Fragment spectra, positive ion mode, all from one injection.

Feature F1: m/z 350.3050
67.0538:10[C5H7+] 69.0694:6[C5H9+] 70.0647:18[C4H8N+] 72.0803:89[C4H10N+] 79.0538:5[C6H7+] 81.0694:14[C6H9+] 93.0694:7[C7H9+] 95.0850:13[C7H11+] 98.0595:100[C5H8NO+] 107.0850:6[C8H11+] 109.1007:5[C8H13+] 114.0908:6[C6H12NO+] 121.1006:9[C9H13+] 124.0751:5[C7H10NO+] 126.0908:4 135.1163:8[C10H15+] 140.1065:5[C8H14NO+] 152.1064:3 154.1220:3 332.2941:23[C22H38NO+]
Annotation: C22H40NO2+; most likely C22H39NO2 as [M+H]+. No structure assigned. Observed at 757 s.

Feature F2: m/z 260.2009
72.0804:100[C4H10N+] 79.0543:4 98.0596:11[C5H8NO+] 101.1203:3 105.0697:7[C8H9+] 119.0858:6[C9H11+] 147.0805:8[C10H11O+] 147.1164:12[C11H15+] 175.0388:6 196.9962:4 218.1540:6[C14H20NO+] 256.2220:4
Annotation: The ion is C17H26NO+. Observed at 758 s.

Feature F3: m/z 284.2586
57.0698:10[C4H9+] 60.0806:9[C3H10N+] 69.0697:50[C5H9+] 84.0806:7[C5H10N+] 86.0962:65[C5H12N+] 112.0755:100[C6H10NO+] 113.9630:11 115.9637:5 154.1225:8[C9H16NO+] 168.1386:6[C10H18NO+] 266.2486:25
Annotation: C17H34NO2+; most likely C17H33NO2 as [M+H]+. No structure assigned. Observed at 758 s.
Candidates for C17H33NO2 [M+H]+, with the chance of each: CCCCCCCCCC(O)CC(=O)N1CCCCC1 (in silico) (0.09) | O=C(CCCCCCCCCCCO)N1CCCCC1 (in silico) (0.06) | CCCCCCCCCCC(O)C(=O)N1CCCCC1 (in silico) (0.03) | not listed (0.82)

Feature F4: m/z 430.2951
70.0648:21[C4H8N+] 72.0805:72[C4H10N+] 81.0698:3 84.0803:6[C5H10N+] 98.0597:100[C5H8NO+] 135.0439:34[C8H7O2+] 154.1225:7[C9H16NO+] 166.1231:5[C10H16NO+] 175.0750:7[C11H11O2+] 412.2853:8[C26H38NO3+]
Annotation: The ion is C26H40NO4+. Observed at 759 s.

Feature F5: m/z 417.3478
70.0648:11[C4H8N+] 72.0805:100[C4H10N+] 98.0598:23[C5H8NO+] 318.2793:28[C21H36NO+] 346.2739:20[C22H36NO2+] 417.3443:4[C26H45N2O2+ (precursor)]
Annotation: Ion formula probably C26H45N2O2+. Observed at 760 s.
Candidates for C26H41NO2 [M+NH4]+, with the chance of each: CC(C1C(O)CC2(C)C3CCC4C(C)(C)C(=O)C=CC45CC35CCC12C)N(C)C (0.13) | not listed (0.87)

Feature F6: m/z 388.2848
70.0648:4 72.0805:91[C4H10N+] 81.0696:4 84.0806:4[C5H10N+] 86.0961:49[C5H12N+] 112.0753:16[C6H10NO+] 123.0437:10[C7H7O2+] 130.9168:4 133.0653:4 135.0442:4[C8H7O2+] 137.0595:100[C8H9O2+] 142.1713:4 163.0757:10[C10H11O2+] 177.0913:14[C11H13O2+] 266.2483:5[C17H32NO+] 297.3354:4 388.2860:10[C24H38NO3+ (precursor)]
Annotation: Ion formula probably C24H38NO3+. Observed at 761 s.
Candidates for C24H39NO4 [M+H-H2O]+, with the chance of each: Cassaine, CC1C(=CC(=O)OCCN(C)C)CCC2C1C(=O)CC1C(C)(C)C(O)CCC21C (0.30) | not listed (0.70)

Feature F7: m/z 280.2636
57.0697:26[C4H9+] 67.0539:61[C5H7+] 69.0695:64[C5H9+] 72.0803:8[C4H10N+] 79.0539:20[C6H7+] 81.0695:100[C6H9+] 83.0852:39[C6H11+] 84.0804:8[C5H10N+] 86.0596:10[C4H8NO+] 91.0539:18[C7H7+] 93.0696:23[C7H9+] 95.0852:89[C7H11+] 97.0645:9[C6H9O+] 97.1008:17[C7H13+] 100.0755:9[C5H10NO+] 105.0694:15[C8H9+] 107.0854:19[C8H11+] 109.1008:52[C8H13+] 111.0804:8[C7H11O+] 114.0913:9[C6H12NO+] 119.0850:16[C9H11+] 121.1009:15[C9H13+] 123.0801:8[C8H11O+] 123.1165:15[C9H15+] 133.1007:18[C10H13+] 135.1164:9[C10H15+] 147.1169:11[C11H15+] 161.1334:6
Annotation: The ion is C18H34NO+. Observed at 764 s.

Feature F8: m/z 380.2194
70.0650:24[C4H8N+] 72.0806:100[C4H10N+] 84.0806:6[C5H10N+] 93.0697:5[C7H9+] 98.0598:67[C5H8NO+] 103.0540:4[C8H7+] 114.0910:3 117.0695:5[C9H9+] 126.0910:6[C7H12NO+] 131.0490:17[C9H7O+] 135.0439:99[C8H7O2+] 140.1068:4 145.0647:17[C10H9O+] 149.0598:4 154.1228:4[C9H16NO+] 157.0642:6[C11H9O+] 161.0594:53[C10H9O2+] 171.0802:8[C12H11O+] 173.0595:9[C11H9O2+] 175.0752:59[C11H11O2+] 187.0751:19[C12H11O2+] 201.0905:4[C13H13O2+] 215.1069:4
Annotation: C22H31NNaO3+; most likely C22H31NO3 as [M+Na]+. No structure assigned. Likely class: Benzodioxoles. This ion alone may not settle the call. Observed at 764 s.

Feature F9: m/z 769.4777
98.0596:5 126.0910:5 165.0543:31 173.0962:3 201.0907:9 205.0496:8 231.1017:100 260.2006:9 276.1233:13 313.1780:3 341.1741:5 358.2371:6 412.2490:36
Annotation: Unassigned. Observed at 765 s.

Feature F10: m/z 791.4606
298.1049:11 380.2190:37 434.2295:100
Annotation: Not annotated. Observed at 765 s.

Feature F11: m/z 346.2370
84.0803:29[C5H10N+] 86.0959:100[C5H12N+] 98.0959:75[C6H12N+] 112.0752:5[C6H10NO+] 135.0436:10[C8H7O2+] 346.2372:17[C21H32NO3+ (precursor)]
Annotation: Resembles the [M+H]+ spectrum of piperettine (O=C(CCCCC=Cc1ccc2c(c1)OCO2)N1CCCCC1, m/z 316.1907); the precursor differs by +C2H6. (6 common, 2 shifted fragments) That gives C21H31NO3 ([M+H]+). Treat the relationship as a lead only. Observed at 765 s.

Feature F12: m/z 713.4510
84.0815:7[C5H10N+] 98.0609:10 135.0459:16 161.0750:4 356.2275:100 358.2428:29 386.1870:4
Annotation: C42H62N2NaO6+; most likely C21H31NO3 as [2M+Na]+. No structure assigned. This ion alone may not settle the call. Observed at 766 s.

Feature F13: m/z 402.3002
70.0646:29[C4H8N+] 72.0803:100[C4H10N+] 81.0693:4 95.0850:4 98.0595:8[C5H8NO+] 107.0485:7[C7H7O+] 123.0434:76[C7H7O2+] 133.0643:3 135.0435:9[C8H7O2+] 147.0798:3 149.0591:11[C9H9O2+] 163.0747:12[C10H11O2+] 402.2999:25[C25H40NO3+ (precursor)]
Annotation: The ion is C25H40NO3+. Observed at 769 s.

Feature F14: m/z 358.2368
70.0650:6[C4H8N+] 72.0806:67[C4H10N+] 84.0806:100[C5H10N+] 98.0599:7[C5H8NO+] 135.0439:43[C8H7O2+] 137.0596:8[C8H9O2+] 161.0596:5[C10H9O2+] 175.0754:5[C11H11O2+] 287.1644:14[C18H23O3+] 358.2372:35[C22H32NO3+ (precursor)]
Annotation: C22H32NO3+; most likely C22H31NO3 as [M+H]+. No structure assigned. Observed at 772 s.
Candidates for C22H31NO3 [M+H]+, with the chance of each: O=C(CCCCCCCCC=Cc1ccc2c(c1)OCO2)N1CCCC1 (in silico) (0.21) | not listed (0.79)

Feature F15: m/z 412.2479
70.0650:3 72.0806:13[C4H10N+] 93.0697:4[C7H9+] 98.0599:17[C5H8NO+] 121.1011:6[C9H13+] 126.0912:100[C7H12NO+] 161.1324:3 165.0546:27[C9H9O3+] 179.0704:7[C10H11O3+] 193.0860:4 205.0496:16[C11H9O4+] 260.2010:6[C17H26NO+] 273.1488:10[C17H21O3+] 276.1234:11[C15H18NO4+]
Annotation: The ion is C25H34NO4+. Observed at 772 s.

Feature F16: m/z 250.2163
55.0178:11[C3H3O+] 55.0542:70[C4H7+] 57.0698:3 67.0541:17[C5H7+] 69.0334:4 69.0698:8[C5H9+] 70.0650:28[C4H8N+] 72.0807:52[C4H10N+] 79.0541:7[C6H7+] 81.0334:21[C5H5O+] 81.0697:22[C6H9+] 83.0490:6[C5H7O+] 93.0698:5[C7H9+] 95.0490:11[C6H7O+] 95.0854:22[C7H11+] 97.1010:5[C7H13+] 98.0599:100[C5H8NO+] 108.0806:5[C7H10N+] 109.1010:5[C8H13+] 110.0963:10[C7H12N+] 124.0755:18[C7H10NO+] 126.0912:4 136.0757:3 138.0912:8[C8H12NO+] 152.1068:9[C9H14NO+] 196.2058:4[C13H26N+] 222.2215:5[C15H28N+] 250.2164:15[C16H28NO+ (precursor)]
Annotation: The ion is C16H28NO+. Observed at 773 s.

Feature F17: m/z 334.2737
67.0540:14[C5H7+] 69.0696:38[C5H9+] 70.0649:4 79.0540:11[C6H7+] 81.0696:10[C6H9+] 84.0805:21[C5H10N+] 86.0961:100[C5H12N+] 91.0540:8[C7H7+] 93.0696:12[C7H9+] 95.0853:10[C7H11+] 105.0695:6[C8H9+] 107.0852:9[C8H11+] 109.1010:4[C8H13+] 112.0754:98[C6H10NO+] 119.0853:9[C9H11+] 121.1010:5[C9H13+] 128.1068:4[C7H14NO+] 133.1010:9[C10H13+] 147.1168:7[C11H15+] 154.1225:7[C9H16NO+] 168.1384:4[C10H18NO+] 189.1638:5[C14H21+]
Annotation: The ion is C21H36NO2+. Observed at 774 s.

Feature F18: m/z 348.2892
67.0540:6[C5H7+] 70.0649:7[C4H8N+] 72.0805:100[C4H10N+] 79.0540:5[C6H7+] 81.0696:10[C6H9+] 85.1009:6[C6H13+] 93.0697:7[C7H9+] 95.0852:12[C7H11+] 98.0598:23[C5H8NO+] 105.0695:3 107.0852:4[C8H11+] 109.1010:4 119.0853:4 121.1010:6[C9H13+] 133.1008:4 135.1168:5[C10H15+]
Annotation: The ion is C22H38NO2+. Observed at 774 s.

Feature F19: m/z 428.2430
70.0649:16[C4H8N+] 72.0805:99[C4H10N+] 84.0807:7[C5H10N+] 85.0283:4[C4H5O2+] 98.0598:100[C5H8NO+] 123.0436:6[C7H7O2+] 135.0440:46[C8H7O2+] 161.0597:9[C10H9O2+] 165.0543:7[C9H9O3+] 175.0756:10[C11H11O2+] 205.7737:4 216.1386:33[C14H18NO+] 258.1853:13[C17H24NO+] 311.1631:7[C20H23O3+] 350.6594:4
Annotation: Ion formula probably C25H34NO5+. Observed at 775 s.

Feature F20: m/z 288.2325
67.0539:7[C5H7+] 69.0695:36[C5H9+] 79.0539:11[C6H7+] 81.0695:5[C6H9+] 84.0805:18[C5H10N+] 86.0961:100[C5H12N+] 91.0539:18[C7H7+] 93.0696:9[C7H9+] 95.0852:5[C7H11+] 105.0696:15[C8H9+] 107.0852:5[C8H11+] 112.0754:57[C6H10NO+] 117.0697:4[C9H9+] 119.0853:21[C9H11+] 133.1010:9[C10H13+] 154.1224:6[C9H16NO+] 159.1168:3 161.1324:13[C12H17+] 168.1382:7[C10H18NO+]
Annotation: The ion is C19H30NO+. Observed at 776 s.

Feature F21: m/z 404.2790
70.0647:14[C4H8N+] 72.0804:100[C4H10N+] 84.0803:30[C5H10N+] 98.0596:93[C5H8NO+] 135.0436:59[C8H7O2+] 140.1067:6[C8H14NO+] 154.1222:4[C9H16NO+] 168.1379:3 177.0907:4 374.2689:4[C23H36NO3+] 386.2689:63[C24H36NO3+]
Annotation: C24H38NO4+; most likely C24H37NO4 as [M+H]+. No structure assigned. Likely class: Benzodioxoles. Observed at 779 s.

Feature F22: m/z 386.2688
70.0647:16[C4H8N+] 72.0803:100[C4H10N+] 84.0803:33[C5H10N+] 98.0595:69[C5H8NO+] 135.0435:81[C8H7O2+] 140.1065:6[C8H14NO+] 154.1220:6[C9H16NO+] 168.1377:4[C10H18NO+] 177.0906:4 386.2687:13[C24H36NO3+ (precursor)]
Annotation: The ion is C24H36NO3+. Likely class: Benzodioxoles. Possibly an in-source product of F21. Observed at 779 s.

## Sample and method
Sample origin: Piper
MS platform: Orbitrap ID-X
Preparation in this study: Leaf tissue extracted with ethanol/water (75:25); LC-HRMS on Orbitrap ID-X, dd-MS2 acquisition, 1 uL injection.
Sample metadata: method: LC-HRMS Orbitrap ID-X, dd-MS2, 1 uL injection; extract: ethanol/water 75:25; material: leaf
Dataset: Piper Plants LC-HRMS Screening
